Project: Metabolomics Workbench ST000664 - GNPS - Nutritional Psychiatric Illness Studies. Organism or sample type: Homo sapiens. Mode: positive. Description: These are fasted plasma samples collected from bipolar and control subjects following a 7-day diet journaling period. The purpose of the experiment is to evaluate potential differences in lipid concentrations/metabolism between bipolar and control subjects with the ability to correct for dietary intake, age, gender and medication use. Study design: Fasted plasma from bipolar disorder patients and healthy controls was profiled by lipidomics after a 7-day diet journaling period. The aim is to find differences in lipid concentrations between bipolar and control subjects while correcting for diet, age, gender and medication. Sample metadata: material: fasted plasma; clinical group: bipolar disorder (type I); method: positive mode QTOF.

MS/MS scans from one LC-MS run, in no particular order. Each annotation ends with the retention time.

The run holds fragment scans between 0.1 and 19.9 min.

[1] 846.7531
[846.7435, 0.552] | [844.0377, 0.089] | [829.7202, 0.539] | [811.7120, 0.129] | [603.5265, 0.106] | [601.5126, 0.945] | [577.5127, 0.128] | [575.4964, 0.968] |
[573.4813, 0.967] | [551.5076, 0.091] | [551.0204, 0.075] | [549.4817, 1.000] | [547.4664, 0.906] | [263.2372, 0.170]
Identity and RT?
Level 4: C53H100NO6+. It comes off at 10.2 min.
Peak formulas, by exact mass: 603.5265 C38H69NO4+• | 575.4964 C36H65NO4+• | 551.5076 C35H67O4+ | 263.2372 C18H31O+

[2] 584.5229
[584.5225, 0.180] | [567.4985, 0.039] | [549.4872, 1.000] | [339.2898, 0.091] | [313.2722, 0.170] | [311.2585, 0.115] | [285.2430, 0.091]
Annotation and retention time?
Likely formula C35H66O5 ([M+NH4]+, ion C35H70NO5+). Class: Glycerolipids. (p = 1.00). It comes off at 7.6 min.
Peak formulas, by exact mass: 584.5225 C35H70NO5+ (precursor) | 549.4872 C35H65O4+ | 339.2898 C21H39O3+ | 313.2722 C19H37O3+ | 311.2585 C19H35O3+ | 285.2430 C17H33O3+

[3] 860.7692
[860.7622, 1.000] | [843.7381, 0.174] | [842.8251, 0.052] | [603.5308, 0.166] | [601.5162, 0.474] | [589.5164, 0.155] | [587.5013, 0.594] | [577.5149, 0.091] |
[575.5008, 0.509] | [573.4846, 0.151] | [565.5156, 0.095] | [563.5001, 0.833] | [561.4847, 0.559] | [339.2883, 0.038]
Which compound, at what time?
Formula only (level 4): ion C54H102NO6+; adduct uncertain. It comes off at 10.4 min.
Peak formulas, by exact mass: 860.7622 C54H102NO6+ (precursor) | 601.5162 C39H69O4+ | 589.5164 C38H69O4+ | 587.5013 C38H67O4+ | 575.5008 C37H67O4+ | 339.2883 C21H39O3+

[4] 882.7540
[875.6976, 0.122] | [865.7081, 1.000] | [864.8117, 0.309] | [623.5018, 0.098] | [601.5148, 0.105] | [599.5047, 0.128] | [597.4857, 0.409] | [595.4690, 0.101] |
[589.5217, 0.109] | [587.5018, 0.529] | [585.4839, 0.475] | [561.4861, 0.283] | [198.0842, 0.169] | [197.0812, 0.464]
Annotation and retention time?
triacylglycerol; TG 53:6; C56H96O6; [M+NH4]+. Only the total of carbons and double bonds is known. It comes off at 10.1 min.
Peak formulas, by exact mass: 623.5018 C41H67O4+ | 599.5047 C39H67O4+ | 597.4857 C39H65O4+ | 589.5217 C38H69O4+ | 587.5018 C38H67O4+ | 561.4861 C36H65O4+ | 197.0812 C10H13O4+

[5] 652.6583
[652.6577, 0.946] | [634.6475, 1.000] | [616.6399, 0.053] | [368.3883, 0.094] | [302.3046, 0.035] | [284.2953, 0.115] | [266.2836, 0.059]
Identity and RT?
[M+H]+ of Cer 42:0;O2, C42H85NO3; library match, given at the level the spectrum supports. Only the total of carbons and double bonds is known. Belongs to ceramide. It comes off at 9.1 min.
Peak formulas, by exact mass: 652.6577 C42H86NO3+ (precursor) | 634.6475 C42H84NO2+ | 616.6399 C42H82NO+ | 368.3883 C24H50NO+ | 302.3046 C18H40NO2+ | 284.2953 C18H38NO+ | 266.2836 C18H36N+

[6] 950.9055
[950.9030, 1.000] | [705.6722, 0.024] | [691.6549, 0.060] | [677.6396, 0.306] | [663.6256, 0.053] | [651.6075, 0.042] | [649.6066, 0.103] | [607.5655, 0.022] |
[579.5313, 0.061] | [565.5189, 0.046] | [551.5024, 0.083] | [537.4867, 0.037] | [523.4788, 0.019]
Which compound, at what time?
The ion is best explained as C60H120NO6+. It comes off at 11.8 min.
Peak formulas, by exact mass: 950.9030 C60H120NO6+ (precursor) | 705.6722 C46H89O4+ | 663.6256 C43H83O4+ | 607.5655 C39H75O4+ | 565.5189 C36H69O4+ | 551.5024 C35H67O4+ | 537.4867 C34H65O4+

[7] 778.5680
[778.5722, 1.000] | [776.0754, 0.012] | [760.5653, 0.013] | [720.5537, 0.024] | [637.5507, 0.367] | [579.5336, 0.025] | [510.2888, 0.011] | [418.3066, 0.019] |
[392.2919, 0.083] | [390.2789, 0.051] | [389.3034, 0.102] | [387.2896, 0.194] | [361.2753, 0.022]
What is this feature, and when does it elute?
Likely formula C45H80NO7P ([M+H]+, ion C45H81NO7P+). Class: Glycerophospholipids. (p = 0.99). It comes off at 7.3 min.
Peak formulas, by exact mass: 778.5722 C45H81NO7P+ (precursor) | 579.5336 C37H71O4+ | 418.3066 C22H45NO4P+ | 392.2919 C20H43NO4P+ | 389.3034 C25H41O3+ | 387.2896 C25H39O3+ | 361.2753 C23H37O3+

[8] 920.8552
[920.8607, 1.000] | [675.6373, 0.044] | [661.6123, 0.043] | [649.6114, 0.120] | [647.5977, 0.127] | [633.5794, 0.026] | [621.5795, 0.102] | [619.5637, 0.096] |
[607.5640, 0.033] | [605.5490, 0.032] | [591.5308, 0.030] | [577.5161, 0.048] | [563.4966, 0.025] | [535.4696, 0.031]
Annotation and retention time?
Likely formula C58H110O6 ([M+NH4]+, ion C58H114NO6+). Class: Glycerolipids. (p = 0.99). It comes off at 11.3 min.
Peak formulas, by exact mass: 920.8607 C58H114NO6+ (precursor) | 661.6123 C43H81O4+ | 649.6114 C42H81O4+ | 647.5977 C42H79O4+ | 633.5794 C41H77O4+ | 621.5795 C40H77O4+ | 619.5637 C40H75O4+ | 607.5640 C39H75O4+ | 605.5490 C39H73O4+ | 535.4696 C34H63O4+

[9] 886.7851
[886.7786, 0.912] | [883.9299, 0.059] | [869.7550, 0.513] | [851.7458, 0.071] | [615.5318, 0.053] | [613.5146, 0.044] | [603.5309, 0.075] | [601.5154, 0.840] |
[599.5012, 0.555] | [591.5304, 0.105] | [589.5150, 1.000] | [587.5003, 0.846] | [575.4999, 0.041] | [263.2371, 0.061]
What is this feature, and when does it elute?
Precursor ion composition C56H104NO6+; no structure assigned. It comes off at 10.3 min.
Peak formulas, by exact mass: 886.7786 C56H104NO6+ (precursor) | 851.7458 C56H99O5+ | 615.5318 C40H71O4+ | 599.5012 C39H67O4+ | 263.2371 C18H31O+

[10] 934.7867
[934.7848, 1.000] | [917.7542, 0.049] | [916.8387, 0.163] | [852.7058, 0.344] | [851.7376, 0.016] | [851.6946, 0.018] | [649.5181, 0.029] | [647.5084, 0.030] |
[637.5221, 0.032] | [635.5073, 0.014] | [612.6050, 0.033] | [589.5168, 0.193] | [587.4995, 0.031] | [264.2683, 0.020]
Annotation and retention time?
Ion formula C60H104NO6+; adduct and structure open. Class: Glycerolipids. (p = 0.99). It comes off at 10.2 min.
Peak formulas, by exact mass: 934.7848 C60H104NO6+ (precursor) | 852.7058 C54H94NO6+ | 649.5181 C43H69O4+ | 647.5084 C43H67O4+ | 637.5221 C42H69O4+ | 635.5073 C42H67O4+ | 589.5168 C38H69O4+ | 264.2683 C18H34N+

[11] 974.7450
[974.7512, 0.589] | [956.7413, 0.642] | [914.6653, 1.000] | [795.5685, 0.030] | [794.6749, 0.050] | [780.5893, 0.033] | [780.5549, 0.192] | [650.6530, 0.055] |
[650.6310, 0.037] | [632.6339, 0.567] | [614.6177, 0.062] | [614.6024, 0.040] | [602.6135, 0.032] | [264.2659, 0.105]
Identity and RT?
Likely formula C54H103NO13 ([M+H]+, ion C54H104NO13+). Class: Sphingolipids. (p = 0.96). It comes off at 8.2 min.
Peak formulas, by exact mass: 974.7512 C54H104NO13+ (precursor) | 956.7413 C54H102NO12+ | 914.6653 C51H94O13+• | 794.6749 C44H92NO10+ | 632.6339 C42H82NO2+

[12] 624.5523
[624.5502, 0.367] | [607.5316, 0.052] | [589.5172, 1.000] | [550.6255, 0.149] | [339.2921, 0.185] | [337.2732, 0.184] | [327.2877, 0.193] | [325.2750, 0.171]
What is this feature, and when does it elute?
Likely formula C38H70O5 ([M+NH4]+, ion C38H74NO5+). Class: Glycerolipids. (p = 0.98). It comes off at 7.9 min.
Peak formulas, by exact mass: 607.5316 C38H71O5+ | 589.5172 C38H69O4+ | 339.2921 C21H39O3+ | 337.2732 C21H37O3+ | 325.2750 C20H37O3+

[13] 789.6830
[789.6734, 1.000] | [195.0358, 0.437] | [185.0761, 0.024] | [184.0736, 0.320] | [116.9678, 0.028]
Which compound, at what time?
[M+H]+ of SM 40:0;O2, C45H93N2O6P (rule-based lipid annotation). It comes off at 8.0 min.
Peak formulas, by exact mass: 184.0736 C5H15NO4P+

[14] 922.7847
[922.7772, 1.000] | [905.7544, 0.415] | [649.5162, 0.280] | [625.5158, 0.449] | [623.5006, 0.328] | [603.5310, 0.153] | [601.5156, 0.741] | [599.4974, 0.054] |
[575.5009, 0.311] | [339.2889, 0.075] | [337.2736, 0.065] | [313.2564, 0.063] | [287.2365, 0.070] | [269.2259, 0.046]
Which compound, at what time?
Precursor ion composition C59H104NO6+; no structure assigned. It comes off at 10.3 min.
Peak formulas, by exact mass: 922.7772 C59H104NO6+ (precursor) | 649.5162 C43H69O4+ | 623.5006 C41H67O4+ | 575.5009 C37H67O4+ | 339.2889 C21H39O3+ | 337.2736 C21H37O3+ | 287.2365 C20H31O+ | 269.2259 C20H29+

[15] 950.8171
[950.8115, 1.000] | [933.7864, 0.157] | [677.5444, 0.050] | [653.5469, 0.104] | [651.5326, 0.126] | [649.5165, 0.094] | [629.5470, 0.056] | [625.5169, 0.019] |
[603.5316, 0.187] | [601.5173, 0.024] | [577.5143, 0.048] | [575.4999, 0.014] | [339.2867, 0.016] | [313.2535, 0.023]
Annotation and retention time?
Level 4: C61H108NO6+. It comes off at 10.5 min.
Peak formulas, by exact mass: 950.8115 C61H108NO6+ (precursor) | 933.7864 C61H105O6+ | 677.5444 C44H71NO4+• | 651.5326 C43H71O4+ | 649.5165 C43H69O4+ | 625.5169 C41H69O4+ | 601.5173 C39H69O4+ | 313.2535 C22H33O+

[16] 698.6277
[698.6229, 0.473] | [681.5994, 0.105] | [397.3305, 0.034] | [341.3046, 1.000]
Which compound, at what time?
Ion formula C42H84NO6+; adduct and structure open. Class: Glycerolipids. (p = 0.95). It comes off at 9.4 min.
Peak formulas, by exact mass: 698.6229 C42H84NO6+ (precursor) | 341.3046 C21H41O3+

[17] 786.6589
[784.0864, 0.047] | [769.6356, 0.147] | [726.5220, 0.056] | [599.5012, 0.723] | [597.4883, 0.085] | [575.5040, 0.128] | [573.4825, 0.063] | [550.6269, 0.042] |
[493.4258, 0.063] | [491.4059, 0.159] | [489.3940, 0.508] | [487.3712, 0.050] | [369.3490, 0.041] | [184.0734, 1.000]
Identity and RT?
[M+NH4]+ of TG 46:5, C49H84O6 (rule-based lipid annotation). Sum composition; the individual chains are not resolved. It comes off at 9.3 min.
Peak formulas, by exact mass: 769.6356 C49H85O6+ | 599.5012 C39H67O4+ | 597.4883 C39H65O4+ | 575.5040 C37H67O4+ | 550.6269 C38H80N+ | 493.4258 C31H57O4+ | 489.3940 C31H53O4+

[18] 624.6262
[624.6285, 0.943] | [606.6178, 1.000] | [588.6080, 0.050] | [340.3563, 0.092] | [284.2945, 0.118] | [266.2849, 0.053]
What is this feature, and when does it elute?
Cer 40:0;O2, C40H81NO3, [M+H]+ (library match). Sum composition; the individual chains are not resolved. Compound class: ceramide. It comes off at 8.7 min.
Peak formulas, by exact mass: 624.6285 C40H82NO3+ (precursor) | 606.6178 C40H80NO2+ | 588.6080 C40H78NO+ | 340.3563 C22H46NO+ | 284.2945 C18H38NO+ | 266.2849 C18H36N+

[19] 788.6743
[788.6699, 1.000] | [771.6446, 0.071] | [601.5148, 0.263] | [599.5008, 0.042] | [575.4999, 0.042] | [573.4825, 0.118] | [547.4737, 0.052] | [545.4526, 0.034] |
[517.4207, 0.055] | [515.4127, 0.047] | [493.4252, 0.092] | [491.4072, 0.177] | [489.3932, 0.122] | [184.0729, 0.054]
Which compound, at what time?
The ion is best explained as C49H90NO6+. It comes off at 9.5 min.
Peak formulas, by exact mass: 788.6699 C49H90NO6+ (precursor) | 599.5008 C39H67O4+ | 547.4737 C35H63O4+ | 515.4127 C33H55O4+ | 493.4252 C31H57O4+ | 491.4072 C31H55O4+ | 489.3932 C31H53O4+ | 184.0729 C9H12O4+•

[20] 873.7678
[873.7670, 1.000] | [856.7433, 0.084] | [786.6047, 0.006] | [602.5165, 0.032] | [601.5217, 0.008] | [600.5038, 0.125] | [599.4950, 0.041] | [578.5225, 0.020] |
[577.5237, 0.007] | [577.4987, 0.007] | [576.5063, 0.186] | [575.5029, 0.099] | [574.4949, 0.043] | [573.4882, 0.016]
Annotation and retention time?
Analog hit: TG 50:4 | [M+NH4]+ | delta +29.0265 | +CH3N. Ion C54H101N2O6+, neutral C54H97NO6. The scaffold is a hypothesis. It comes off at 13.3 min.
Peak formulas, by exact mass: 873.7670 C54H101N2O6+ (precursor) | 856.7433 C54H98NO6+ | 602.5165 C38H68NO4+ | 600.5038 C38H66NO4+ | 599.4950 C38H65NO4+•

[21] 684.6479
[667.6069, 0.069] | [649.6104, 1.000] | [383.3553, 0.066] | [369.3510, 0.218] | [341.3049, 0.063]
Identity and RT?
Ion formula probably C42H86NO5+. It comes off at 9.5 min.
Peak formulas, by exact mass: 649.6104 C42H81O4+ | 383.3553 C24H47O3+ | 369.3510 C27H45+ | 341.3049 C21H41O3+

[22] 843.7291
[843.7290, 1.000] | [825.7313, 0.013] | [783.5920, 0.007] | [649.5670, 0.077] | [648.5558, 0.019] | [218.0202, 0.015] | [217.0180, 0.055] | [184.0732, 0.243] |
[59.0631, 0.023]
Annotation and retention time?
Fragments are those of a sphingomyelin. Mass fits SM 44:1;O2, C49H99N2O6P, as [M+H]+. Sum composition; the individual chains are not resolved. It comes off at 8.8 min.
Peak formulas, by exact mass: 843.7290 C49H100N2O6P+ (precursor) | 649.5670 C36H78N2O5P+ | 184.0732 C5H15NO4P+

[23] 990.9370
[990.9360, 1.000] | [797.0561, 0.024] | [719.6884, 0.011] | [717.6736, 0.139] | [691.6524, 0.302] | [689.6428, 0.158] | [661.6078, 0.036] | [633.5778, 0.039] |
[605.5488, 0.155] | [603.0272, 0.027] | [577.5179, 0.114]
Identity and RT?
Precursor ion composition C63H124NO6+; no structure assigned. It comes off at 12.0 min.
Peak formulas, by exact mass: 990.9360 C63H124NO6+ (precursor) | 717.6736 C47H89O4+ | 689.6428 C45H85O4+ | 605.5488 C39H73O4+ | 577.5179 C37H69O4+

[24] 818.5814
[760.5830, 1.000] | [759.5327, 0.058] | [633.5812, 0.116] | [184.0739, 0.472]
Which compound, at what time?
Likely formula C44H84NO10P ([M+H]+, ion C44H85NO10P+). Class: Glycerophospholipids. (p = 0.97). It comes off at 7.1 min.
Peak formulas, by exact mass: 760.5830 C42H83NO8P+ | 633.5812 C41H77O4+ | 184.0739 C5H15NO4P+

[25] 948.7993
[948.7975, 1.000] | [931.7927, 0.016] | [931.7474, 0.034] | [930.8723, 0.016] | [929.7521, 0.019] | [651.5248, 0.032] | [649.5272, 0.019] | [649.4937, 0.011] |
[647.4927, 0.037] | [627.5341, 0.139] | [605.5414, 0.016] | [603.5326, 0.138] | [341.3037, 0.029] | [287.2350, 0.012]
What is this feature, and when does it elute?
Ion formula C61H106NO6+; adduct and structure open. Class: Glycerolipids. (p = 1.00). It comes off at 10.5 min.
Peak formulas, by exact mass: 948.7975 C61H106NO6+ (precursor) | 651.5248 C42H69NO4+• | 649.5272 C39H71NO6+• | 647.4927 C42H65NO4+• | 627.5341 C41H71O4+ | 605.5414 C38H71NO4+• | 603.5326 C39H71O4+ | 341.3037 C21H41O3+

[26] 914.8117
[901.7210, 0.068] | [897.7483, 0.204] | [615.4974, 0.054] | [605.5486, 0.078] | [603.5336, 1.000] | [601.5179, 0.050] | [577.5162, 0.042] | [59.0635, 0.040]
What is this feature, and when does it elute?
Likely formula C58H104O6 ([M+NH4]+, ion C58H108NO6+). Class: Glycerolipids. (p = 0.96). It comes off at 10.1 min.
Peak formulas, by exact mass: 615.4974 C39H67O5+ | 605.5486 C39H73O4+ | 603.5336 C39H71O4+ | 601.5179 C39H69O4+ | 577.5162 C37H69O4+

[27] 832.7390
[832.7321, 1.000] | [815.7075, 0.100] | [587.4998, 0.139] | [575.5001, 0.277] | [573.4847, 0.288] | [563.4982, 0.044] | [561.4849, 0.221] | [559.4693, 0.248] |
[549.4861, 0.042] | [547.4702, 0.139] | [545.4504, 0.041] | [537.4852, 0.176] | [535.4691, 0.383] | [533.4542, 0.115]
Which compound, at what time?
Formula only (level 4): ion C52H98NO6+; adduct uncertain. It comes off at 10.1 min.
Peak formulas, by exact mass: 832.7321 C52H98NO6+ (precursor) | 549.4861 C35H65O4+ | 547.4702 C35H63O4+ | 537.4852 C34H65O4+ | 533.4542 C34H61O4+

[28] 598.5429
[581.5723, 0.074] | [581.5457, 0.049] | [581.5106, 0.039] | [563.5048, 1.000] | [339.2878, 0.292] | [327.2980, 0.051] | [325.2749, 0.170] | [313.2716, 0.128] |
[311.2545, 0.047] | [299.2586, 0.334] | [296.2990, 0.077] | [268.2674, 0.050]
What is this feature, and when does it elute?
Likely formula C36H68O5 ([M+NH4]+, ion C36H72NO5+). Class: Glycerolipids. (p = 0.98). It comes off at 7.8 min.
Peak formulas, by exact mass: 563.5048 C36H67O4+ | 339.2878 C21H39O3+ | 325.2749 C20H37O3+ | 299.2586 C18H35O3+

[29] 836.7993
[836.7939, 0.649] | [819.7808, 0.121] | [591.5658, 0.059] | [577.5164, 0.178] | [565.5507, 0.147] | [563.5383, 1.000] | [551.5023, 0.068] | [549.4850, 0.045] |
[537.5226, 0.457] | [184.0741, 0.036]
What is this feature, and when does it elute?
TG O-50:1, C53H102O5, [M+NH4]+ (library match). Only the total of carbons and double bonds is known. Compound class: ether triacylglycerol. It comes off at 11.1 min.
Peak formulas, by exact mass: 819.7808 C53H103O5+ | 563.5383 C37H71O3+ | 551.5023 C35H67O4+ | 537.5226 C35H69O3+

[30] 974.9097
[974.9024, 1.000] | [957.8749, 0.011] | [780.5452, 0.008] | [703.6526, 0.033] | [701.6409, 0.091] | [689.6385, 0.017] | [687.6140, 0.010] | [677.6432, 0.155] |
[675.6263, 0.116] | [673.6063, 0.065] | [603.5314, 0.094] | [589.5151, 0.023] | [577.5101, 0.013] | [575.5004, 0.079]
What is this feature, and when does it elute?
Level 4: C62H120NO6+. It comes off at 11.6 min.
Peak formulas, by exact mass: 974.9024 C62H120NO6+ (precursor) | 703.6526 C45H85NO4+• | 701.6409 C46H85O4+ | 689.6385 C44H83NO4+• | 677.6432 C44H85O4+ | 675.6263 C44H83O4+ | 673.6063 C43H79NO4+•

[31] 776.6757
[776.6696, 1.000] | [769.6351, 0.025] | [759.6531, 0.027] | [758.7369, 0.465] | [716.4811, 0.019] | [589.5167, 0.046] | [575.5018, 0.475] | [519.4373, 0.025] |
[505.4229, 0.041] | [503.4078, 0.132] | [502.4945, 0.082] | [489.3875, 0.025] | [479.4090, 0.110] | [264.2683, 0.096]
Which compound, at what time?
Formula only (level 4): ion C48H90NO6+; adduct uncertain. It comes off at 9.6 min.
Peak formulas, by exact mass: 776.6696 C48H90NO6+ (precursor) | 759.6531 C48H87O6+ | 589.5167 C38H69O4+ | 575.5018 C37H67O4+ | 505.4229 C32H57O4+ | 503.4078 C32H55O4+ | 479.4090 C30H55O4+ | 264.2683 C18H34N+

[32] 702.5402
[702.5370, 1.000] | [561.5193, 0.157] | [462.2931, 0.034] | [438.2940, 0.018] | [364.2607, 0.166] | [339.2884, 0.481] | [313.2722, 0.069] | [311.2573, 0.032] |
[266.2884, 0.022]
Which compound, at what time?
Tentative: PE O-34:2 (C39H76NO7P, [M+H]+). (ether phosphatidylethanolamine). It comes off at 7.2 min.
Peak formulas, by exact mass: 702.5370 C39H77NO7P+ (precursor) | 364.2607 C18H39NO4P+ | 339.2884 C21H39O3+ | 311.2573 C19H35O3+

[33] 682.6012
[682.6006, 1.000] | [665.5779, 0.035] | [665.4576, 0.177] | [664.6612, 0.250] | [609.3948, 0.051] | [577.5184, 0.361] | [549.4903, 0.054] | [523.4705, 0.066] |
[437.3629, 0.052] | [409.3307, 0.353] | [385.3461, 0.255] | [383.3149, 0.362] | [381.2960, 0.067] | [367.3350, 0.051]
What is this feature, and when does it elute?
Ion formula probably C41H80NO6+. It comes off at 9.0 min.
Peak formulas, by exact mass: 682.6006 C41H80NO6+ (precursor) | 665.5779 C41H77O6+ | 577.5184 C37H69O4+ | 549.4903 C35H65O4+ | 523.4705 C33H63O4+ | 437.3629 C27H49O4+ | 409.3307 C25H45O4+ | 383.3149 C23H43O4+ | 367.3350 C27H43+

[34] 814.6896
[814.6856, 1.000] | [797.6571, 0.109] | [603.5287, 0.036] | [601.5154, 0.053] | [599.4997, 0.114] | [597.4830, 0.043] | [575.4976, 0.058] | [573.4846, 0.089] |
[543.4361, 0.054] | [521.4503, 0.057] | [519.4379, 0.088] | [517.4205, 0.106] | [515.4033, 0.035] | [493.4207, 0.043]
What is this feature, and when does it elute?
Level 4: C51H92NO6+. It comes off at 9.6 min.
